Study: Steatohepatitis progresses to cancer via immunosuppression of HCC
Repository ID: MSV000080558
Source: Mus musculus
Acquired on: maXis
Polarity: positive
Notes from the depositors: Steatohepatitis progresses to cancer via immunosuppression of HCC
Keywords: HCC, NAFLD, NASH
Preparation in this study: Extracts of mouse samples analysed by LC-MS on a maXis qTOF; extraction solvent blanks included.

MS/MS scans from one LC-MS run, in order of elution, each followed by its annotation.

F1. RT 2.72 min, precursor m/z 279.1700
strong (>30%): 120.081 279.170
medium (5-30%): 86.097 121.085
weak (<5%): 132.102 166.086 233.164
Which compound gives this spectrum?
[M+H]+, C15H22N2O3, CC(C)CC(NC(=O)C(N)Cc1ccccc1)C(=O)O, H-Phe-Leu-OH [level 2] Could also be Phenylalanylisoleucine (CCC(C)C(NC(=O)C(N)Cc1ccccc1)C(=O)O).
Peak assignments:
- 279.170 C15H23N2O3+ (precursor)
- 132.102 C6H14NO2+
- 120.081 C8H10N+
- 86.097 C5H12N+

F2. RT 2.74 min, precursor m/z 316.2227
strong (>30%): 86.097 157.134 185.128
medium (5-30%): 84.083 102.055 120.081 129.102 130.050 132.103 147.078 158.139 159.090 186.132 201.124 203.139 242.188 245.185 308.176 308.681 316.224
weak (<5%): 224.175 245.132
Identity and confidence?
Likely formula C15H29N3O4 ([M+H]+, ion C15H30N3O4+). Confidence 0.96.
Peak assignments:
- 316.224 C15H30N3O4+ (precursor)
- 203.139 C9H19N2O3+
- 201.124 C9H17N2O3+
- 185.128 C9H17N2O2+
- 157.134 C8H17N2O+
- 132.103 C6H14NO2+
- 130.050 C5H8NO3+
- 129.102 C6H13N2O+
- 120.081 C8H10N+
- 102.055 C4H8NO2+
- 86.097 C5H12N+
Chance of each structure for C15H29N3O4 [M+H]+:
- Ala-Leu-Leu, CC(C)CC(NC(=O)C(CC(C)C)NC(=O)C(C)N)C(=O)O 6%
- Ala-Ile-Ile, CCC(C)C(NC(=O)C(NC(=O)C(C)N)C(C)CC)C(=O)O 4%
- Ala-Leu-Ile, CCC(C)C(NC(=O)C(CC(C)C)NC(=O)C(C)N)C(=O)O 3%
- Ala-Ile-Leu, CCC(C)C(NC(=O)C(C)N)C(=O)NC(CC(C)C)C(=O)O 3%
- not listed 84%

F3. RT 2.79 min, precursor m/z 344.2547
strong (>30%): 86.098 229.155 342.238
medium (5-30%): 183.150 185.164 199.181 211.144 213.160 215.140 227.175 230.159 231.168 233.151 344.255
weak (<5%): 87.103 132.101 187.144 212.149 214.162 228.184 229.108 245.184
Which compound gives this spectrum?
Likely formula C17H33N3O4 ([M+H]+, ion C17H34N3O4+). Confidence 0.99.
Peak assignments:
- 344.255 C17H34N3O4+ (precursor)
- 229.155 C11H21N2O3+
- 227.175 C12H23N2O2+
- 215.140 C10H19N2O3+
- 213.160 C11H21N2O2+
- 211.144 C11H19N2O2+
- 199.181 C11H23N2O+
- 187.144 C9H19N2O2+
- 185.164 C10H21N2O+
- 183.150 C10H19N2O+
- 132.101 C6H14NO2+

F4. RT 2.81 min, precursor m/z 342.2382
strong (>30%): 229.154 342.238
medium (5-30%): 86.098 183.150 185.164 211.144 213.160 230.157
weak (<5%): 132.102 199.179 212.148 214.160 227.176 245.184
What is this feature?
Level 3: C17H31N3O4 | [M+H]+ | diprotin A or isomer | CCC(C)C(N)C(=O)N1CCCC1C(=O)NC(C(=O)O)C(C)CC. Belongs to Carboxylic acids and derivatives.
Peak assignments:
- 342.238 C17H32N3O4+ (precursor)
- 229.154 C11H21N2O3+
- 211.144 C11H19N2O2+
- 183.150 C10H19N2O+
- 132.102 C6H14NO2+

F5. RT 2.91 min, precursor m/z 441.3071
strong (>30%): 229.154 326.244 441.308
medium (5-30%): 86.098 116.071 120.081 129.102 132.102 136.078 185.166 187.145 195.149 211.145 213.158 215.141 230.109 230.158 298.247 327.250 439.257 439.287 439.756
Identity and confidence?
Likely formula C22H40N4O5 ([M+H]+, ion C22H41N4O5+). Confidence 0.91.
Peak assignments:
- 441.308 C22H41N4O5+ (precursor)
- 326.244 C17H32N3O3+
- 229.154 C11H21N2O3+
- 211.145 C11H19N2O2+
- 195.149 C11H19N2O+
- 187.145 C9H19N2O2+
- 132.102 C6H14NO2+
- 129.102 C6H13N2O+
- 120.081 C8H10N+
- 116.071 C5H10NO2+

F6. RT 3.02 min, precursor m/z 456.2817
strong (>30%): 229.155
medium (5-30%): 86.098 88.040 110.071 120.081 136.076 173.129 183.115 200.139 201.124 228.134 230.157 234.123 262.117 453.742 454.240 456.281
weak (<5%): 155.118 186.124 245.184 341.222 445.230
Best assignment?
Likely formula C21H37N5O6 ([M+H]+, ion C21H38N5O6+). Confidence 0.96.
Peak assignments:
- 456.281 C21H38N5O6+ (precursor)
- 234.123 C12H16N3O2+
- 229.155 C11H21N2O3+
- 228.134 C10H18N3O3+
- 201.124 C9H17N2O3+
- 200.139 C9H18N3O2+
- 186.124 C8H16N3O2+
- 173.129 C8H17N2O2+
- 155.118 C8H15N2O+
- 136.076 C8H10NO+
- 120.081 C8H10N+
- 110.071 C5H8N3+
- 88.040 C3H6NO2+

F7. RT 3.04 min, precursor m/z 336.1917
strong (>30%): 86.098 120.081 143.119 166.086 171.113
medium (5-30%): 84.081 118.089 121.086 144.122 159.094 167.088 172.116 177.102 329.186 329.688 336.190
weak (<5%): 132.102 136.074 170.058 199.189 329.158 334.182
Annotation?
Likely formula C17H25N3O4 ([M+H]+, ion C17H26N3O4+). Confidence 0.96.
Peak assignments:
- 336.190 C17H26N3O4+ (precursor)
- 177.102 C10H13N2O+
- 171.113 C8H15N2O2+
- 166.086 C9H12NO2+
- 143.119 C7H15N2O+
- 120.081 C8H10N+
- 84.081 C5H10N+
Chance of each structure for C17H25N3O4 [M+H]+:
- Gly-Leu-Phe, CC(C)CC(NC(=O)CN)C(=O)NC(Cc1ccccc1)C(=O)O 20%
- Leu-Gly-Phe, CC(C)CC(N)C(=O)NCC(=O)NC(Cc1ccccc1)C(=O)O 5%
- Val-Ala-Phe, CC(NC(=O)C(N)C(C)C)C(=O)NC(Cc1ccccc1)C(=O)O 4%
- not listed 71%

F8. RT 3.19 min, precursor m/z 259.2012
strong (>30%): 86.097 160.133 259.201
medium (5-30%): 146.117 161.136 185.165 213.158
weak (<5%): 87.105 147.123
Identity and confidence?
Likely formula C13H26N2O3 ([M+H]+, ion C13H27N2O3+). Likely class: Carboxylic acids and derivatives. Confidence 0.99.
Peak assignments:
- 259.201 C13H27N2O3+ (precursor)
- 185.165 C10H21N2O+ loss of C3H6O2
- 160.133 C8H18NO2+ loss of C5H9NO
- 86.097 C5H12N+

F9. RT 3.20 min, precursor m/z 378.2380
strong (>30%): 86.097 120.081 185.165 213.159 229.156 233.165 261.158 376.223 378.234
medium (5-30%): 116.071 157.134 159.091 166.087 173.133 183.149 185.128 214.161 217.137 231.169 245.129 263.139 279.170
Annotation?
Likely formula C20H31N3O4 ([M+H]+, ion C20H32N3O4+). Confidence 0.96.
Peak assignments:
- 279.170 C15H23N2O3+ loss of C5H9NO
- 263.139 C14H19N2O3+
- 245.129 C14H17N2O2+
- 233.165 C14H21N2O+
- 213.159 C11H21N2O2+
- 185.165 C10H21N2O+
- 185.128 C9H17N2O2+
- 183.149 C10H19N2O+
- 173.133 C13H17+
- 166.087 C9H12NO2+
- 157.134 C8H17N2O+
- 120.081 C8H10N+
- 116.071 C5H10NO2+
- 86.097 C5H12N+

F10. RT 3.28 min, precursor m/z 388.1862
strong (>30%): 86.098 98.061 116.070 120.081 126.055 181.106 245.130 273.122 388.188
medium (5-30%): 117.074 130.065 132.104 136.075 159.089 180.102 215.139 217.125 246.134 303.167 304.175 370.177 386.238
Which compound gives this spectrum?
Likely formula C20H25N3O5 ([M+H]+, ion C20H26N3O5+). Likely class: Carboxylic acids and derivatives. Confidence 0.93.
Peak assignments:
- 388.188 C20H26N3O5+ (precursor)
- 370.177 C20H24N3O4+ loss of H2O
- 245.130 C14H17N2O2+
- 215.139 C10H19N2O3+
- 180.102 C10H14NO2+
- 136.075 C8H10NO+
- 130.065 C9H8N+
- 126.055 C6H8NO2+
- 120.081 C8H10N+
- 116.070 C5H10NO2+
- 98.061 C5H8NO+
Chance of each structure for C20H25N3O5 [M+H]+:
- O=CN1CCCC1C(=O)NC(Cc1ccccc1)C(=O)N1CCCC1C(=O)O (in silico) 20%
- not listed 80%

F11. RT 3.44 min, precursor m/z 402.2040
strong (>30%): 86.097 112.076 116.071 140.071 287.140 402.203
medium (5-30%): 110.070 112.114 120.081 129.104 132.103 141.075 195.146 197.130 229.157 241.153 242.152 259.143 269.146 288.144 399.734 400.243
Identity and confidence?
Likely formula C21H27N3O5 ([M+H]+, ion C21H28N3O5+). Confidence 0.94.
Peak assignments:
- 402.203 C21H28N3O5+ (precursor)
- 287.140 C16H19N2O3+
- 229.157 C14H19N3+•
- 197.130 C10H17N2O2+
- 140.071 C7H10NO2+
- 120.081 C8H10N+
- 116.071 C5H10NO2+
- 112.076 C6H10NO+
- 86.097 C5H12N+
Chance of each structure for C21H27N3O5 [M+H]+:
- CC(=O)N1CCCC1C(=O)NC(Cc1ccccc1)C(=O)N1CCCC1C(=O)O (in silico) 23%
- not listed 77%

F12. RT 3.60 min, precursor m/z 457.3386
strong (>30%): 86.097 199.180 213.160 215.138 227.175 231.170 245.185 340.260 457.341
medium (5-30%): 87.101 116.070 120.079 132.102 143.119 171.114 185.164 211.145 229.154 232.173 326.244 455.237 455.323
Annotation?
Likely formula C23H44N4O5 ([M+H]+, ion C23H45N4O5+). Confidence 0.96.
Peak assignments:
- 457.341 C23H45N4O5+ (precursor)
- 340.260 C18H34N3O3+
- 326.244 C17H32N3O3+
- 231.170 C11H23N2O3+
- 229.154 C11H21N2O3+
- 227.175 C12H23N2O2+
- 213.160 C11H21N2O2+
- 143.119 C7H15N2O+
- 132.102 C6H14NO2+
- 116.070 C5H10NO2+
- 86.097 C5H12N+

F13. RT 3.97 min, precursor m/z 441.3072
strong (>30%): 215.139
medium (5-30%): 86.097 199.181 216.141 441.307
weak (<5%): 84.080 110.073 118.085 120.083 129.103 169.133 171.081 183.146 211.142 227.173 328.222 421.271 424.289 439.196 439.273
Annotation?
Likely formula C22H40N4O5 ([M+H]+, ion C22H41N4O5+). Confidence 0.95.
Peak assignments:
- 441.307 C22H41N4O5+ (precursor)
- 215.139 C10H19N2O3+
- 199.181 C11H23N2O+
- 86.097 C5H12N+
Chance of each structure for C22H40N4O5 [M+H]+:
- CC(C)CC(N)C(=O)NC(CC(C)C)C(=O)N1CCCC1C(=O)NC(C(=O)O)C(C)C (in silico) 5%
- CCC(C)C(NC(=O)C(N)CC(C)C)C(=O)N1CCCC1C(=O)NC(C(=O)O)C(C)C (in silico) 3%
- CCC(C)C(N)C(=O)NC(CC(C)C)C(=O)N1CCCC1C(=O)NC(C(=O)O)C(C)C (in silico) 3%
- not listed 89%

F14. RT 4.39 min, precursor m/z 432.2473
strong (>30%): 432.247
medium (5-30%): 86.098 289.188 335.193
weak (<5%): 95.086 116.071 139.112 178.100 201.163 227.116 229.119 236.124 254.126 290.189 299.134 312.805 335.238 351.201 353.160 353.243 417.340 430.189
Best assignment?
Likely formula C21H35N3O5 ([M+Na]+, ion C21H35N3NaO5+). Likely class: Carboxylic acids and derivatives. This ion alone may not settle the call. Confidence 0.92.
Peak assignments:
- 432.247 C21H35N3NaO5+ (precursor)
- 353.243 C19H33N2O4+ loss of C2H2NNaO
- 335.193 C16H28N2NaO4+ loss of C5H7NO
- 289.188 C15H26N2NaO2+
- 254.126 C13H17N3NaO+
- 236.124 C8H18N3O5+
- 227.116 C12H16N2NaO+
- 178.100 C11H14O2+•
- 139.112 C9H15O+
- 116.071 C5H10NO2+
- 95.086 C7H11+

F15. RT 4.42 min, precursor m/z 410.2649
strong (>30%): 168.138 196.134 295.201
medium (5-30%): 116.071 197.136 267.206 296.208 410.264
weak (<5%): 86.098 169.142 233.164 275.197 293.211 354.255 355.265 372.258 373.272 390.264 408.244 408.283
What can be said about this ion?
Likely formula C21H35N3O5 ([M+H]+, ion C21H36N3O5+). Confidence 0.97.
Peak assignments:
- 410.264 C21H36N3O5+ (precursor)
- 295.201 C16H27N2O3+
- 267.206 C15H27N2O2+
- 196.134 C11H18NO2+
- 168.138 C10H18NO+
- 116.071 C5H10NO2+

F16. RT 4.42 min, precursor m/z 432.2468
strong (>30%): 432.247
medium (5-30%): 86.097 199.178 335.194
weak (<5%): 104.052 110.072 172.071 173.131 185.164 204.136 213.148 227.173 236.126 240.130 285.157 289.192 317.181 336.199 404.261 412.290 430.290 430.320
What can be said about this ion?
Likely formula C21H35N3O5 ([M+Na]+, ion C21H35N3NaO5+). Likely class: Carboxylic acids and derivatives. This ion alone may not settle the call. Confidence 0.92.
Peak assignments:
- 432.247 C21H35N3NaO5+ (precursor)
- 335.194 C16H28N2NaO4+ loss of C5H7NO
- 285.157 C15H22N2NaO2+
- 236.126 C11H19NNaO3+
- 227.173 C10H24N2NaO2+
- 213.148 C12H21O3+
- 204.136 C11H19NNaO+
- 185.164 C10H21N2O+
- 172.071 C6H10N3O3+
- 110.072 C5H8N3+
- 86.097 C5H12N+

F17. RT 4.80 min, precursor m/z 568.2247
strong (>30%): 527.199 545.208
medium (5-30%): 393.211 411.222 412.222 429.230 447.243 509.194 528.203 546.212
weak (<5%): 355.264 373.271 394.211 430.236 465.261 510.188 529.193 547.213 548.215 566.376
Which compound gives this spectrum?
Not annotated.

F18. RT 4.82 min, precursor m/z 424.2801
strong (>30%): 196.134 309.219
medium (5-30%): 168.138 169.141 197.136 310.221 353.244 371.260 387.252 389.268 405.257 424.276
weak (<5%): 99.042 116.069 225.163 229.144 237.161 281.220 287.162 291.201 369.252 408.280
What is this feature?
Likely formula C22H37N3O5 ([M+H]+, ion C22H38N3O5+). Confidence 0.93.
Peak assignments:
- 353.244 C19H33N2O4+ loss of C3H5NO
- 309.219 C17H29N2O3+
- 225.163 C17H21+
- 196.134 C11H18NO2+
- 168.138 C10H18NO+

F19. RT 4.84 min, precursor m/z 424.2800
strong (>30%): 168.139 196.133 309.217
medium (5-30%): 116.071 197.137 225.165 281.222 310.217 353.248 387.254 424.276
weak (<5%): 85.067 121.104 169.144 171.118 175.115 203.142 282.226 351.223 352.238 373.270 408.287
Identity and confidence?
Likely formula C22H37N3O5 ([M+H]+, ion C22H38N3O5+). Confidence 0.93.
Peak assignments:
- 424.276 C22H38N3O5+ (precursor)
- 309.217 C17H29N2O3+
- 281.222 C16H29N2O2+
- 225.165 C17H21+
- 196.133 C11H18NO2+
- 171.118 C13H15+
- 168.139 C10H18NO+
- 116.071 C5H10NO2+

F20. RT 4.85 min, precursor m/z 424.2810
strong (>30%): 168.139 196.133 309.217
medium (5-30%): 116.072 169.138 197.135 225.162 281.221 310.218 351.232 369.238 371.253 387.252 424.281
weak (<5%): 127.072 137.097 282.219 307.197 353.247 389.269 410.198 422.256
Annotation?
Likely formula C22H37N3O5 ([M+H]+, ion C22H38N3O5+). Confidence 0.93.
Peak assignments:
- 424.281 C22H38N3O5+ (precursor)
- 387.252 C22H33N3O3+•
- 371.253 C19H35N2O5+ loss of C3H3N
- 369.238 C19H33N2O5+ loss of C3H5N
- 309.217 C17H29N2O3+
- 196.133 C11H18NO2+
- 168.139 C10H18NO+

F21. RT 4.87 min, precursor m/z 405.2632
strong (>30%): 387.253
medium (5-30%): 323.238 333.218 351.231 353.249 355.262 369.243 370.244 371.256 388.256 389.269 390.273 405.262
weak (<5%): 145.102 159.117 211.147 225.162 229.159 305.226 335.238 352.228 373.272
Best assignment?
Likely formula C24H36O5 ([M+H]+, ion C24H37O5+). Likely class: Steroids and steroid derivatives. Confidence 0.75.
Peak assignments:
- 405.262 C24H37O5+ (precursor)
- 387.253 C24H35O4+ loss of H2O
- 369.243 C24H33O3+ loss of 2 H2O
- 351.231 C24H31O2+ loss of 3 H2O
- 323.238 C23H31O+ loss of CH6O4
- 305.226 C23H29+
Chance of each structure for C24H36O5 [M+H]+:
- 3alpha-Hydroxy-1,7-dioxo-5beta-cholan-24-oic Acid, CC(CCC(=O)O)C1CCC2C3C(=O)CC4CC(O)CC(=O)C4(C)C3CCC12C 5%
- CC(CCC(=O)O)C1CCC2C3C(=O)C(O)C4CC(=O)CCC4(C)C3CCC12C 5%
- not listed 90%

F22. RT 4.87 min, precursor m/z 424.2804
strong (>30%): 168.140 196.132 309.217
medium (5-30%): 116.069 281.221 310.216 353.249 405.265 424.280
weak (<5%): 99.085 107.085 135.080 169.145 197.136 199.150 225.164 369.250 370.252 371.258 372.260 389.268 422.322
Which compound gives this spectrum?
Likely formula C22H37N3O5 ([M+H]+, ion C22H38N3O5+). Confidence 0.93.
Peak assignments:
- 424.280 C22H38N3O5+ (precursor)
- 310.216 C21H28NO+
- 309.217 C17H29N2O3+
- 196.132 C11H18NO2+

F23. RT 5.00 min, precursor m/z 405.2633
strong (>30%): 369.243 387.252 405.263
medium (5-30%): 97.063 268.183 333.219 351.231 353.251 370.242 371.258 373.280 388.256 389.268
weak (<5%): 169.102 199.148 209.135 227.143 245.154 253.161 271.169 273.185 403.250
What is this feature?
Ion formula C24H37O5+; adduct and structure open. Confidence 1.00.
Peak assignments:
- 405.263 C24H37O5+ (precursor)
- 387.252 C24H35O4+ loss of H2O
- 369.243 C24H33O3+ loss of 2 H2O
- 351.231 C24H31O2+ loss of 3 H2O
- 273.185 C18H25O2+
- 271.169 C18H23O2+
- 268.183 C19H24O+•
- 245.154 C16H21O2+
- 227.143 C16H19O+
- 199.148 C15H19+
- 169.102 C13H13+

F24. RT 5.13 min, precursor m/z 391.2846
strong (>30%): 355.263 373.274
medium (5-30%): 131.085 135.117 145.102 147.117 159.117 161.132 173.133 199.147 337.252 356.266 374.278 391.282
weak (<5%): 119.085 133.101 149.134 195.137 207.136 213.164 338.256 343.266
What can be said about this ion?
Ion formula C24H39O4+; adduct and structure open. Likely class: Steroids and steroid derivatives. Confidence 1.00.
Peak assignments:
- 391.282 C24H39O4+ (precursor)
- 373.274 C24H37O3+ loss of H2O
- 355.263 C24H35O2+ loss of 2 H2O
- 337.252 C24H33O+ loss of 3 H2O
- 213.164 C16H21+
- 199.147 C15H19+
- 195.137 C12H19O2+
- 173.133 C13H17+
- 161.132 C12H17+
- 159.117 C12H15+
- 147.117 C11H15+
- 145.102 C11H13+
- 135.117 C10H15+
- 133.101 C10H13+
- 131.085 C10H11+

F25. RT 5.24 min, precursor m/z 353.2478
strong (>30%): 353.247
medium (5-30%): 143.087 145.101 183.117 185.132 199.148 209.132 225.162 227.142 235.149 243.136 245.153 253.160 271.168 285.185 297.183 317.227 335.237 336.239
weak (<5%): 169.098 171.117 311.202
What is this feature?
Ion formula C24H33O2+; adduct and structure open. Likely class: Steroids and steroid derivatives. Confidence 1.00.
Peak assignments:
- 353.247 C24H33O2+ (precursor)
- 335.237 C24H31O+ loss of H2O
- 317.227 C24H29+ loss of 2 H2O
- 311.202 C21H27O2+ loss of C3H6
- 285.185 C19H25O2+ loss of C5H8
- 253.160 C18H21O+
- 245.153 C16H21O2+
- 235.149 C18H19+
- 209.132 C16H17+
- 199.148 C15H19+
- 185.132 C14H17+
- 183.117 C14H15+
- 171.117 C13H15+
- 145.101 C11H13+
